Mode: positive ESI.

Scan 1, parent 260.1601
(83.0605 : 0.49) C4H7N2+
(84.0449 : 1.00) C4H6NO+
(85.0483 : 0.06)
(86.0967 : 0.59) C5H12N+
(87.0989 : 0.04)
(101.0698 : 0.08) C4H9N2O+
(129.0648 : 0.06) C5H9N2O2+
(132.1013 : 0.69) C6H14NO2+
(133.1055 : 0.05)
(141.0656 : 0.05) C6H9N2O2+
(152.1062 : 0.08) C9H14NO+
(196.1434 : 0.27) C10H18N3O+ (CH2O2 + H2O lost)
(197.1281 : 0.48) C10H17N2O2+ (CH5NO2 lost)
(198.1123 : 0.06) C10H16NO3+ (CH6N2O lost)
(198.1296 : 0.07)
(242.1498 : 0.76) C11H20N3O3+ (H2O lost)
(243.1349 : 0.12) C11H19N2O4+ (NH3 lost)
Call: Ion formula C11H22N3O4+; adduct and structure open. Likely class: Carboxylic acids and derivatives. Estimated probability 1.00. Elutes at 0.6 min.

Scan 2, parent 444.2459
(70.0654 : 0.11) C4H8N+
(86.0989 : 0.06)
(110.0687 : 0.03)
(130.0503 : 0.16) C5H8NO3+
(147.0760 : 0.57) C5H11N2O3+
(148.0787 : 0.07)
(169.1291 : 0.04)
(173.1283 : 0.33) C8H17N2O2+
(174.1297 : 0.04)
(201.1218 : 0.04)
(227.1007 : 0.17)
(228.1051 : 0.06)
(244.1290 : 1.00) C10H18N3O4+
(245.1317 : 0.13)
Call: Ion C19H34N5O7+, likely [M+H]+ of C19H33N5O7; structure open. Estimated probability 0.99. Elutes at 1.0 min.
Candidates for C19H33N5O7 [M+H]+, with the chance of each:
  CCC(C)C(NC(=O)C(N)CO)C(=O)N1CCCC1C(=O)NC(CCC(N)=O)C(=O)O (in silico) 13%
  CC(C)CC(NC(=O)C(N)CO)C(=O)N1CCCC1C(=O)NC(CCC(N)=O)C(=O)O (in silico) 6%
  other 81%

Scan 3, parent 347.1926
(83.0604 : 0.36) C4H7N2+
(84.0445 : 0.40) C4H6NO+
(84.0829 : 0.13)
(86.0966 : 0.21) C5H12N+
(101.0709 : 0.14) C4H9N2O+
(110.0702 : 0.57) C5H8N3+
(125.0706 : 0.09) C6H9N2O+
(126.0550 : 1.00) C6H8NO2+
(127.0585 : 0.08)
(129.1031 : 0.25) C6H13N2O+
(130.0642 : 0.23) C9H8N+
(132.1021 : 0.50) C6H14NO2+
(143.0794 : 0.13)
(146.0596 : 0.09) C9H8NO+
(153.0648 : 0.19) C7H9N2O2+
(155.0925 : 0.26) C6H11N4O+
(155.1157 : 0.20)
(156.0945 : 0.08)
(159.0918 : 0.19) C10H11N2+
(170.0597 : 0.09) C11H8NO+
(170.0922 : 0.92) C7H12N3O2+
(171.0763 : 0.56) C7H11N2O3+
(173.1297 : 0.20)
(181.0607 : 0.08) C8H9N2O3+
(188.0714 : 0.22) C11H10NO2+
(188.1033 : 0.16) C7H14N3O3+
(198.0859 : 0.34) C8H12N3O3+
(199.0685 : 0.15)
(201.1228 : 0.16) C9H17N2O3+
(216.0980 : 0.29) C8H14N3O4+
(219.1346 : 0.25) C9H19N2O4+
(248.1178 : 0.08)
(249.0974 : 0.09) C11H13N4O3+ (C3H14O3 lost)
(266.1242 : 0.16) C13H18N2O4+•
(302.1469 : 0.12) C13H22N2O6+•
(329.1812 : 0.48) C14H25N4O5+ (H2O lost)
Call: Ion C14H27N4O6+, likely [M+H]+ of C14H26N4O6; structure open. Estimated probability 0.94. Elutes at 0.8 min.

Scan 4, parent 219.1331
(60.0472 : 0.23)
(70.0665 : 0.13)
(72.0814 : 0.07) C4H10N+
(86.0968 : 1.00) C5H12N+
(87.1009 : 0.06)
(91.0543 : 0.07) C7H7+
(107.0491 : 0.06) C7H7O+
(112.0868 : 0.05)
(119.0498 : 0.10) C8H7O+
(123.0439 : 0.06) C7H7O2+ (C2H12N2O2 lost)
(128.1048 : 0.06)
(132.1013 : 0.45) C6H14NO2+ (C3H5NO2 lost)
(136.0761 : 0.16) C8H10NO+ (CH9NO3 lost)
(147.0418 : 0.03)
(173.1283 : 0.13) C8H17N2O2+ (CH2O2 lost)
(175.1173 : 0.05)
Call: Ion C9H19N2O4+, likely [M+H]+ of C9H18N2O4; structure open. Estimated probability 0.94. Elutes at 0.6 min.
Candidates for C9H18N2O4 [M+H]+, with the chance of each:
  Serylleucine, CC(C)CC(NC(=O)C(N)CO)C(=O)O 30%
  Ser-Ile, CCC(C)C(NC(=O)C(N)CO)C(=O)O 6%
  other 64%

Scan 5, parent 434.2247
(60.0471 : 0.08)
(84.0458 : 0.08)
(86.0951 : 0.05)
(105.0653 : 1.00) C3H9N2O2+
(126.0552 : 0.23) C6H8NO2+
(129.1005 : 0.05)
(132.1018 : 0.35) C6H14NO2+
(154.0495 : 0.15) C7H8NO3+
(164.0336 : 0.20) C8H6NO3+
(171.0771 : 0.18) C7H11N2O3+
(173.1277 : 0.16) C8H17N2O2+
(181.0602 : 0.49) C8H9N2O3+
(188.1004 : 0.17)
(198.0882 : 0.08)
(199.0720 : 0.47) C8H11N2O4+
(200.0714 : 0.05) C12H10NO2+
(201.1262 : 0.22) C14H17O+
(211.0732 : 0.06)
(216.0972 : 0.93) C8H14N3O4+
(217.0994 : 0.10)
(219.1335 : 0.31) C9H19N2O4+
(238.0824 : 0.06) C10H12N3O4+
(240.1031 : 0.04) C15H14NO2+
(250.0836 : 0.05)
(258.1057 : 0.06)
(266.1510 : 0.09)
(268.0883 : 0.09) C6H14N5O7+
(286.1073 : 0.08)
(303.1288 : 0.12) C11H19N4O6+
(304.1367 : 0.06)
(311.1724 : 0.09)
(312.1574 : 0.12)
(329.1817 : 0.14) C14H25N4O5+
(330.1676 : 0.07)
(399.1871 : 0.06) C17H27N4O7+ (H2O + NH3 lost)
(416.2149 : 0.08) C17H30N5O7+ (H2O lost)
Call: Ion C17H32N5O8+, likely [M+H]+ of C17H31N5O8; structure open. Likely class: Polypeptides. Estimated probability 0.97. Elutes at 0.8 min.
Candidates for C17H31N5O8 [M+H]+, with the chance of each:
  CC(C)CC(NC(=O)C(CO)NC(=O)C(CCC(N)=O)NC(=O)C(N)CO)C(=O)O (in silico) 15%
  other 85%

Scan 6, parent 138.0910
(77.0392 : 0.29) C6H5+ (C2H7NO lost)
(78.0409 : 0.03)
(91.0546 : 0.48) C7H7+ (CH5NO lost)
(92.0585 : 0.04)
(93.0698 : 0.19) C7H9+ (CH3NO lost)
(94.0418 : 0.04)
(95.0489 : 0.48) C6H7O+ (C2H5N lost)
(102.0453 : 0.09)
(103.0543 : 1.00) C8H7+ (H2O + NH3 lost)
(104.0587 : 0.08)
(105.0447 : 0.96)
(106.0467 : 0.06)
(121.0644 : 0.67) C8H9O+ (NH3 lost)
(122.0677 : 0.06)
Call: Ion formula C8H12NO+; adduct and structure open. Likely class: Benzene and substituted derivatives. Estimated probability 1.00. Elutes at 0.4 min.

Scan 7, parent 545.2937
(70.0663 : 0.04)
(110.0700 : 0.05)
(119.0812 : 0.26) C4H11N2O2+
(153.1030 : 0.05) C8H13N2O+
(171.1134 : 0.08) C8H15N2O2+
(181.0962 : 0.06) C9H13N2O2+
(183.1492 : 0.05) C10H19N2O+
(185.0938 : 0.04)
(186.0872 : 0.08) C7H12N3O3+
(195.0758 : 0.14) C9H11N2O3+
(199.1048 : 0.07)
(202.1183 : 0.11) C8H16N3O3+
(212.1017 : 0.05)
(213.0883 : 0.09) C10H9N6+
(215.1382 : 1.00) C10H19N2O3+
(216.1414 : 0.15)
(230.1131 : 0.89) C9H16N3O4+
(231.1186 : 0.15)
(245.1142 : 0.26)
(246.1157 : 0.04)
(251.1528 : 0.06) C17H19N2+
(254.1605 : 0.05)
(266.1235 : 0.04)
(287.1403 : 0.04)
(298.1760 : 0.10) C14H24N3O4+
(313.1488 : 0.05)
(316.1859 : 0.34) C14H26N3O5+
(317.1911 : 0.09)
(331.1602 : 0.27) C13H23N4O6+
(332.1693 : 0.04) C15H26NO7+
(365.2354 : 0.04)
(421.1746 : 0.04)
(488.7975 : 0.04)
(515.2549 : 0.04)
(519.3101 : 0.07)
(527.2834 : 0.07) C23H39N6O8+ (H2O lost)
Call: Ion C23H41N6O9+, likely [M+H]+ of C23H40N6O9; structure open. Estimated probability 0.97. Elutes at 1.1 min.
Candidates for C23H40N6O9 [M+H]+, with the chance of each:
  CC(C)C(NC(=O)C1CCCN1C(=O)C(NC(=O)C(CCC(N)=O)NC(=O)C(N)C(C)O)C(C)O)C(=O)O (in silico) 22%
  other 78%

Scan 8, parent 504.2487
(86.0972 : 0.18) C5H12N+
(130.0506 : 0.34) C5H8NO3+
(147.0753 : 0.73) C5H11N2O3+
(153.1032 : 0.28)
(181.0608 : 0.09) C8H9N2O3+
(181.0963 : 0.67) C9H13N2O2+
(182.0991 : 0.10)
(183.1493 : 0.41) C10H19N2O+
(193.1343 : 0.28) C11H17N2O+
(211.1420 : 0.24) C9H17N5O+•
(217.0832 : 0.40) C11H11N3O2+•
(220.1456 : 0.16) C14H20O2+•
(221.1283 : 0.54) C12H17N2O2+
(222.1307 : 0.10)
(245.0892 : 0.42)
(249.1221 : 0.14) C13H17N2O3+
(260.1606 : 0.58) C11H22N3O4+
(261.1632 : 0.09)
(266.1497 : 0.30) C13H20N3O3+
(266.1870 : 0.16) C14H24N3O2+
(276.1675 : 0.16)
(282.1432 : 0.30)
(294.1796 : 0.70) C15H24N3O3+
(295.1837 : 0.15)
(312.1856 : 0.10)
(340.1704 : 0.13)
(350.1712 : 0.28) C17H24N3O5+
(357.2144 : 0.32)
(358.1796 : 0.64) C16H28N3O4S+
(359.1807 : 0.10)
(367.1985 : 0.10)
(422.2423 : 0.13) C17H36N5O5S+ (C4H2O2 lost)
(440.2500 : 1.00) C20H34N5O6+ (CH4OS lost)
(441.2526 : 0.26)
(486.2378 : 0.09) C21H36N5O6S+ (H2O lost)
(504.2487 : 0.47) C21H38N5O7S+ (precursor)
Call: Ion C21H38N5O7S+, likely [M+H]+ of C21H37N5O7S; structure open. Likely class: Polypeptides. Estimated probability 0.98. Elutes at 0.6 min.
Candidates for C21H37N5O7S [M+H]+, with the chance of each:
  CCC(C)C(NC(=O)C1CCCN1C(=O)C(N)CCS(C)=O)C(=O)NC(CCC(N)=O)C(=O)O (in silico) 7%
  CC(C)CC(NC(=O)C1CCCN1C(=O)C(N)CCS(C)=O)C(=O)NC(CCC(N)=O)C(=O)O (in silico) 6%
  other 87%

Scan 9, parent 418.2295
(70.0661 : 0.09)
(84.0449 : 0.20) C4H6NO+
(86.0967 : 0.17) C5H12N+
(89.0707 : 0.62) C3H9N2O+
(101.0714 : 0.10) C4H9N2O+
(110.0706 : 0.71) C5H8N3+
(111.0742 : 0.14)
(126.0561 : 0.11)
(132.1010 : 0.53) C6H14NO2+
(133.1049 : 0.09)
(138.0537 : 0.15)
(155.0812 : 0.50) C7H11N2O2+
(166.0496 : 0.94) C8H8NO3+
(171.0755 : 0.19) C7H11N2O3+
(172.1079 : 0.24) C7H14N3O2+
(173.1279 : 0.27) C8H17N2O2+
(183.0764 : 0.85) C8H11N2O3+
(184.0785 : 0.12)
(188.1021 : 0.09) C7H14N3O3+
(198.0860 : 0.13) C8H12N3O3+
(199.0713 : 0.09) C8H11N2O4+
(200.1029 : 1.00) C8H14N3O3+
(201.1207 : 0.23)
(219.1324 : 0.52)
(231.1211 : 0.17)
(235.1158 : 0.12)
(245.1144 : 0.10) C10H17N2O5+
(252.0996 : 0.09)
(266.1470 : 0.22)
(269.1246 : 0.11) C11H17N4O4+
(270.1086 : 0.13) C11H16N3O5+
(287.1357 : 0.16) C11H19N4O5+
(311.1723 : 0.10)
(312.1555 : 0.17) C14H22N3O5+
(329.1793 : 0.27)
(330.1714 : 0.16)
Call: Ion C17H32N5O7+, likely [M+H]+ of C17H31N5O7; structure open. Likely class: Polypeptides. Estimated probability 0.99. Elutes at 0.9 min.
Candidates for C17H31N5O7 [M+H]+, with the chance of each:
  CC(C)CC(NC(=O)C(CO)NC(=O)C(CCC(N)=O)NC(=O)C(C)N)C(=O)O (in silico) 13%
  CCC(C)C(NC(=O)C(CO)NC(=O)C(CCC(N)=O)NC(=O)C(C)N)C(=O)O (in silico) 4%
  other 83%

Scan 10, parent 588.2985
(86.0965 : 0.13) C5H12N+
(87.0557 : 0.05) C3H7N2O+
(133.0607 : 0.09) C4H9N2O3+
(185.0557 : 0.05)
(185.1647 : 0.65) C10H21N2O+
(186.1677 : 0.08)
(199.0708 : 0.12) C8H11N2O4+
(213.1597 : 0.50) C11H21N2O2+
(214.1622 : 0.06)
(216.0972 : 0.40) C8H14N3O4+
(226.0819 : 0.18)
(227.0657 : 0.16) C9H11N2O5+
(228.1339 : 0.18) C10H18N3O3+
(244.0924 : 1.00)
(245.0941 : 0.13)
(262.1029 : 0.15)
(272.0876 : 0.18)
(324.0829 : 0.05) C13H14N3O7+
(327.2022 : 0.40)
(328.2028 : 0.09)
(340.1282 : 0.07)
(340.1464 : 0.07) C10H22N5O8+
(341.1086 : 0.05) C13H17N4O7+
(342.0932 : 0.09) C13H16N3O8+
(357.1765 : 0.09)
(358.1352 : 0.10) C13H20N5O7+
(359.1204 : 0.21) C13H19N4O8+
(376.1459 : 0.38) C13H22N5O8+
(377.1492 : 0.07)
(428.2509 : 0.06)
(456.2452 : 0.18) C20H34N5O7+
(457.2473 : 0.05)
(472.2040 : 0.07) C19H30N5O9+
(489.2298 : 0.08) C19H33N6O9+ (C5H9NO lost)
(571.2712 : 0.10) C24H39N6O10+ (NH3 lost)
(588.2983 : 0.21) C24H42N7O10+ (precursor)
Call: Ion C24H42N7O10+, likely [M+H]+ of C24H41N7O10; structure open. Likely class: Carboxylic acids and derivatives. Estimated probability 1.00. Elutes at 0.6 min.

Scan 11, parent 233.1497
(74.0607 : 0.30) C3H8NO+
(85.0289 : 1.00) C4H5O2+
(86.0316 : 0.05)
(86.0969 : 0.29) C5H12N+
(132.1018 : 0.14) C6H14NO2+
(142.1207 : 0.05)
(144.1015 : 0.12) C7H14NO2+ (C3H7NO2 lost)
(169.1325 : 0.04) C9H17N2O+ (CH2O2 + H2O lost)
(173.0811 : 0.08) C8H13O4+ (C2H8N2 lost)
(187.1432 : 0.06) C9H19N2O2+ (CH2O2 lost)
Call: Ion C10H21N2O4+, likely [M+H]+ of C10H20N2O4; structure open. Estimated probability 0.98. Elutes at 0.6 min.

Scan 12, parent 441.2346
(70.0660 : 0.05) C4H8N+
(84.0444 : 0.03)
(116.0711 : 0.25) C5H10NO2+
(169.1331 : 1.00) C9H17N2O+
(170.1354 : 0.10)
(181.0968 : 0.04)
(197.1283 : 0.47) C10H17N2O2+
(198.1287 : 0.05)
(201.1226 : 0.08) C9H17N2O3+
(209.0915 : 0.04) C10H13N2O3+
(227.1021 : 0.67) C10H15N2O4+
(228.1039 : 0.09)
(229.1184 : 0.06) C10H17N2O4+
(245.1121 : 0.06) C10H17N2O5+
(298.1746 : 0.04)
(326.1719 : 0.22)
(327.1754 : 0.07)
(441.2331 : 0.05) C20H33N4O7+ (precursor)
Call: Ion C20H33N4O7+, likely [M+H]+ of C20H32N4O7; structure open. Estimated probability 0.99. Elutes at 1.1 min.
Candidates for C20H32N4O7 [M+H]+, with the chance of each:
  CC(C)C(NC(=O)C1CCCN1)C(=O)NC(CCC(=O)O)C(=O)N1CCCC1C(=O)O (in silico) 22%
  other 78%

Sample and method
Source given for the study: food metagenome
MS platform: maXis
Study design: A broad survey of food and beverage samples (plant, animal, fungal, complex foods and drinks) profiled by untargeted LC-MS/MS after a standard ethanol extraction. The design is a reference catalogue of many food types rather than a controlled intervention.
Extract: ethanol-water (19:1)
Setting: solid material, frozen
Material: Cheese_sheep_soft
Method: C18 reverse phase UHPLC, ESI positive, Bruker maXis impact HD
Title: GFOP - Food - Beverage - Data set 1
Repository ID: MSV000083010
